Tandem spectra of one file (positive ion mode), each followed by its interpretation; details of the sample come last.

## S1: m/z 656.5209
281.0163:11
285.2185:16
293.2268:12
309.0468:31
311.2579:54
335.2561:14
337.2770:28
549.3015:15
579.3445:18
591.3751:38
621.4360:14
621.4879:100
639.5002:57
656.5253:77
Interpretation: Composition C41H70NO5+; not identified further. Class: Glycerolipids. Retention 6.9 min.
Peak formulas, by exact mass: 656.5253 precursor | 639.5002 C41H67O5+ (NH3 lost) | 621.4879 C41H65O4+ (H2O + NH3 lost) | 335.2561 C21H35O3+ | 311.2579 C19H35O3+ | 293.2268 C22H29+

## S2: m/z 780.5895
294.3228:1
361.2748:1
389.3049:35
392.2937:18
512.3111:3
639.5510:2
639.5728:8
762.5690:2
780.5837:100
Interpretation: Level 3: C45H82NO7P | [M+H]+ | PE O-40:5 or isomer. Class: ether phosphatidylethanolamine. Retention 7.6 min.
Peak formulas, by exact mass: 780.5837 precursor | 512.3111 C27H47NO6P+ | 389.3049 C25H41O3+

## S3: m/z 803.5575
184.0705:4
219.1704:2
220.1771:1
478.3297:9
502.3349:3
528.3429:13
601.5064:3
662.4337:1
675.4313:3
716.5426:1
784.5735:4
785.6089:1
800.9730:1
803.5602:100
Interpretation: No confident match or formula. Retention 6.4 min.

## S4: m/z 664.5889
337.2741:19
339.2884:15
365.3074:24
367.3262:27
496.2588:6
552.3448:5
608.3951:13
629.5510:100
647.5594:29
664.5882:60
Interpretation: [M+NH4]+ of DG 38:3, C41H74O5 (rule-based lipid annotation). Sum composition; the individual chains are not resolved. Retention 8.1 min.
Peak formulas, by exact mass: 664.5882 precursor | 647.5594 C41H75O5+ (NH3 lost) | 629.5510 C41H73O4+ (H2O + NH3 lost) | 365.3074 C23H41O3+ | 339.2884 C21H39O3+ | 337.2741 C21H37O3+

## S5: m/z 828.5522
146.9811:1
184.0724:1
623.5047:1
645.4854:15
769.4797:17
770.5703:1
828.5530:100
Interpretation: Likely formula C46H80NO8P ([M+Na]+, ion C46H80NNaO8P+). Class: Glycerophospholipids. Retention 6.1 min.
Peak formulas, by exact mass: 828.5530 precursor | 769.4797 C43H71NaO8P+ (C3H9N lost)

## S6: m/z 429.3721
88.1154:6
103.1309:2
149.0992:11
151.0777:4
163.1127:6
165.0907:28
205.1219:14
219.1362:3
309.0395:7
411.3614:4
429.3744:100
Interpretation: Composition C29H49O2+; not identified further. Retention 8.4 min.
Peak formulas, by exact mass: 429.3744 precursor | 411.3614 C29H47O+ (H2O lost) | 205.1219 C13H17O2+ | 165.0907 C10H13O2+ | 163.1127 C11H15O+

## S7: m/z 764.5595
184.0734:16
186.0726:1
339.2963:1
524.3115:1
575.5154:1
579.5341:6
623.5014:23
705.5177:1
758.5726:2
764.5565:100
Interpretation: Level 3: PC O-36:6 | C44H78NO7P | [M+H]+. Only the total of carbons and double bonds is known. Retention 6.1 min.
Peak formulas, by exact mass: 764.5565 precursor | 579.5341 C37H71O4+ | 184.0734 C5H15NO4P+

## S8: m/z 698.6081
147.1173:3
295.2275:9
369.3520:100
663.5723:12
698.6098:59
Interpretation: Likely formula C45H76O4 ([M+NH4]+, ion C45H80NO4+). Retention 8.5 min.
Peak formulas, by exact mass: 698.6098 precursor | 663.5723 C45H75O3+ (H2O + NH3 lost) | 369.3520 C27H45+ | 295.2275 C18H31O3+

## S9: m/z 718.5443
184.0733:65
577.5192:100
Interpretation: Composition C39H77NO8P+; not identified further. Class: Glycerophospholipids. Retention 6.8 min.
Peak formulas, by exact mass: 577.5192 C37H69O4+ | 184.0733 C5H15NO4P+

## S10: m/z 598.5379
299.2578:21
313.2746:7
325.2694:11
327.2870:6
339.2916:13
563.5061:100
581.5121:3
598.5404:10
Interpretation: DG 15:0_18:1, C36H68O5, [M+NH4]+; diacylglycerol by its class-specific fragments. Retention 7.7 min.
Peak formulas, by exact mass: 598.5404 precursor | 563.5061 C36H67O4+ (H2O + NH3 lost) | 339.2916 C21H39O3+ | 313.2746 C19H37O3+ | 299.2578 C18H35O3+

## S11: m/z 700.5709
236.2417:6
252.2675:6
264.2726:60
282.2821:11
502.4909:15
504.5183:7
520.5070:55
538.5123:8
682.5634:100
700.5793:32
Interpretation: C40H77NO8, seen as [M+H]+: HexCer 34:1;O2. Only the total of carbons and double bonds is known. Class: hexosylceramide. Retention 6.2 min.
Peak formulas, by exact mass: 700.5793 precursor | 682.5634 C40H76NO7+ (H2O lost) | 520.5070 C34H66NO2+ | 252.2675 C17H34N+

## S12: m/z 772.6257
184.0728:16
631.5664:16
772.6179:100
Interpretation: Likely formula C44H86NO7P ([M+H]+, ion C44H87NO7P+). Class: Glycerophospholipids. Retention 7.5 min.
Peak formulas, by exact mass: 772.6179 precursor | 631.5664 C41H75O4+ | 184.0728 C5H15NO4P+

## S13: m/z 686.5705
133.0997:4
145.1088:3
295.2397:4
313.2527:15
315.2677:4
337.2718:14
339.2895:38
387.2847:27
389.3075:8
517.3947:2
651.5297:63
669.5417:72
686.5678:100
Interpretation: Likely formula C43H72O5 ([M+NH4]+, ion C43H76NO5+). Class: Glycerolipids. Retention 7.6 min.
Peak formulas, by exact mass: 686.5678 precursor | 669.5417 C43H73O5+ (NH3 lost) | 389.3075 C25H41O3+ | 339.2895 C21H39O3+ | 337.2718 C21H37O3+ | 315.2677 C22H35O+ | 313.2527 C22H33O+

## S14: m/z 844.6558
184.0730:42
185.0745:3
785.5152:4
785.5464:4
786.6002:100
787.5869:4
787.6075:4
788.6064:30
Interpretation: Not annotated. Retention 6.9 min.

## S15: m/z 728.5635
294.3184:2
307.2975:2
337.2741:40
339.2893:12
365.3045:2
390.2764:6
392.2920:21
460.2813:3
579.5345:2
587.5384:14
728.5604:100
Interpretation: Lipid PE O-36:3 (C41H78NO7P, [M+H]+); chains and positions are not fixed. Retention 7.2 min.
Peak formulas, by exact mass: 728.5604 precursor | 587.5384 C39H71O3+ | 579.5345 C37H71O4+ | 460.2813 C23H43NO6P+ | 392.2920 C20H43NO4P+ | 390.2764 C20H41NO4P+ | 339.2893 C21H39O3+ | 337.2741 C21H37O3+

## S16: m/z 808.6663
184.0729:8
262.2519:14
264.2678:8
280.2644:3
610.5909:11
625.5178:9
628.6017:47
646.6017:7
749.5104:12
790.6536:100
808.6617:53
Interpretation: Likely formula C48H89NO8 ([M+H]+, ion C48H90NO8+). Retention 7.5 min.
Peak formulas, by exact mass: 808.6617 precursor | 790.6536 C48H88NO7+ (H2O lost) | 646.6017 C38H80NO6+ | 628.6017 C42H78NO2+ | 610.5909 C42H76NO+ | 264.2678 C18H34N+ | 262.2519 C18H32N+

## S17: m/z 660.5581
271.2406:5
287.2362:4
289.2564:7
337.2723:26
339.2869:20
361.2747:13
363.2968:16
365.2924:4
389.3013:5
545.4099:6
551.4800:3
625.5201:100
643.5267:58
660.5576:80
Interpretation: Likely formula C41H70O5 ([M+NH4]+, ion C41H74NO5+). Class: Glycerolipids. Retention 7.5 min.
Peak formulas, by exact mass: 660.5576 precursor | 643.5267 C41H71O5+ (NH3 lost) | 625.5201 C41H69O4+ (H2O + NH3 lost) | 361.2747 C23H37O3+ | 337.2723 C21H37O3+ | 271.2406 C20H31+

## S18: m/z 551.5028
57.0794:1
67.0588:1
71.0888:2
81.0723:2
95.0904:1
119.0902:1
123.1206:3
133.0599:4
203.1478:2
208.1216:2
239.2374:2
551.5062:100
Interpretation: Unassigned. Retention 7.9 min.

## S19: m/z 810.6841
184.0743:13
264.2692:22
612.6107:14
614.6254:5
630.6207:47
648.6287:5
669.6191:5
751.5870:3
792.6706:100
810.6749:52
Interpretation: Tentative: HexCer 18:1;O2/24:1 (C48H91NO8, [M+H]+). Retention 7.9 min.
Peak formulas, by exact mass: 810.6749 precursor | 792.6706 C48H90NO7+ (H2O lost) | 630.6207 C42H80NO2+ | 612.6107 C42H78NO+ | 264.2692 C18H34N+

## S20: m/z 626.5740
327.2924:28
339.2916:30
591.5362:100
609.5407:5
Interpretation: Composition C38H76NO5+; not identified further. Class: Glycerolipids. Retention 8.1 min.
Peak formulas, by exact mass: 591.5362 C38H71O4+ (H2O + NH3 lost) | 339.2916 C21H39O3+

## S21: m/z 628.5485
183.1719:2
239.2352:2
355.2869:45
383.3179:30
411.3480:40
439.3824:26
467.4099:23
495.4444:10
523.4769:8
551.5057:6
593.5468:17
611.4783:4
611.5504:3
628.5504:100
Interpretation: Composition C37H74NO6+; not identified further. Class: Glycerolipids. Retention 8.2 min.
Peak formulas, by exact mass: 628.5504 precursor | 551.5057 C35H67O4+ (C2H7NO2 lost) | 467.4099 C29H55O4+ | 439.3824 C27H51O4+ | 411.3480 C25H47O4+ | 383.3179 C23H43O4+ | 355.2869 C21H39O4+

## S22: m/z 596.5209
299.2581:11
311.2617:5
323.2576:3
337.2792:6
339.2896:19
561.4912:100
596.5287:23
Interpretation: Ion formula probably C36H70NO5+. Retention 7.4 min.
Peak formulas, by exact mass: 596.5287 precursor | 561.4912 C36H65O4+ (H2O + NH3 lost) | 339.2896 C21H39O3+ | 299.2581 C18H35O3+

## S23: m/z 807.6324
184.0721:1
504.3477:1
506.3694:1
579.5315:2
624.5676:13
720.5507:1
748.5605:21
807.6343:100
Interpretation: Lipid SM 40:2;O2 (C45H89N2O6P, [M+Na]+); chains and positions are not fixed. Retention 7.2 min.
Peak formulas, by exact mass: 807.6343 precursor | 748.5605 C42H80NNaO6P+ (C3H9N lost)

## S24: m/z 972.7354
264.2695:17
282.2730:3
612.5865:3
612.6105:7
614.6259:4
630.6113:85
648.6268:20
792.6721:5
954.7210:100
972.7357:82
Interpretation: Lipid Hex2Cer 18:1;O2/24:1 (C54H101NO13, [M+H]+), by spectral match. Double-bond positions are not determined. Class: dihexosylceramide. Retention 7.6 min.
Peak formulas, by exact mass: 972.7357 precursor | 954.7210 C54H100NO12+ (H2O lost) | 612.6105 C42H78NO+ | 264.2695 C18H34N+

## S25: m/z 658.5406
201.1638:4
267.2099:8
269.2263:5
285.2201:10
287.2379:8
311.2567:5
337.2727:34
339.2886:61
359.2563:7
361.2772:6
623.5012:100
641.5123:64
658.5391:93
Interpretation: diacylglycerol; DG 38:6; C41H68O5; [M+NH4]+. Sum composition; the individual chains are not resolved. Retention 7.3 min.
Peak formulas, by exact mass: 658.5391 precursor | 641.5123 C41H69O5+ (NH3 lost) | 623.5012 C41H67O4+ (H2O + NH3 lost) | 359.2563 C23H35O3+ | 339.2886 C21H39O3+ | 337.2727 C21H37O3+ | 311.2567 C19H35O3+ | 287.2379 C20H31O+ | 285.2201 C20H29O+ | 269.2263 C20H29+ | 267.2099 C20H27+

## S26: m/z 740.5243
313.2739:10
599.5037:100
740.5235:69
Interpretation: Composition C41H75NO8P+; not identified further. Class: Glycerophospholipids. Retention 6.3 min.
Peak formulas, by exact mass: 740.5235 precursor | 599.5037 C39H67O4+ | 313.2739 C19H37O3+

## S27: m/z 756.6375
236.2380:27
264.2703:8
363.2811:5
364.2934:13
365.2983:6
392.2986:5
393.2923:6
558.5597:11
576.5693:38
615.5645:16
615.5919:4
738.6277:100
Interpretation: Likely formula C44H85NO8 ([M+H]+, ion C44H86NO8+). Class: Sphingolipids. Retention 7.4 min.
Peak formulas, by exact mass: 738.6277 C44H84NO7+ (H2O lost) | 615.5919 C38H79O5+ | 576.5693 C38H74NO2+ | 558.5597 C38H72NO+ | 264.2703 C18H34N+ | 236.2380 C16H30N+

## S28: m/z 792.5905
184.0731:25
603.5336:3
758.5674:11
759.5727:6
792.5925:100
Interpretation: ether phosphatidylcholine; PC O-38:6; C46H82NO7P; [M+H]+. Retention 6.2 min.
Peak formulas, by exact mass: 792.5925 precursor | 603.5336 C39H71O4+ | 184.0731 C5H15NO4P+

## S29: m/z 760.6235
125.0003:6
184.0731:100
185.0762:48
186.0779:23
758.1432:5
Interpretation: [M+H]+ of PC O-35:1, C43H86NO7P (rule-based lipid annotation). Retention 6.2 min.
Peak formulas, by exact mass: 184.0731 C5H15NO4P+ | 125.0003 C2H6O4P+

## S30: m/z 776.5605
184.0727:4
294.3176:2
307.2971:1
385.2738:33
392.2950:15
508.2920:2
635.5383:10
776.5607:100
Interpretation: Composition C45H79NO7P+; not identified further. Class: Glycerophospholipids. Retention 7.1 min.
Peak formulas, by exact mass: 776.5607 precursor | 294.3176 C20H40N+ | 184.0727 C5H15NO4P+

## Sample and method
Sample: method: positive ion mode; run type: pooled QC
Study: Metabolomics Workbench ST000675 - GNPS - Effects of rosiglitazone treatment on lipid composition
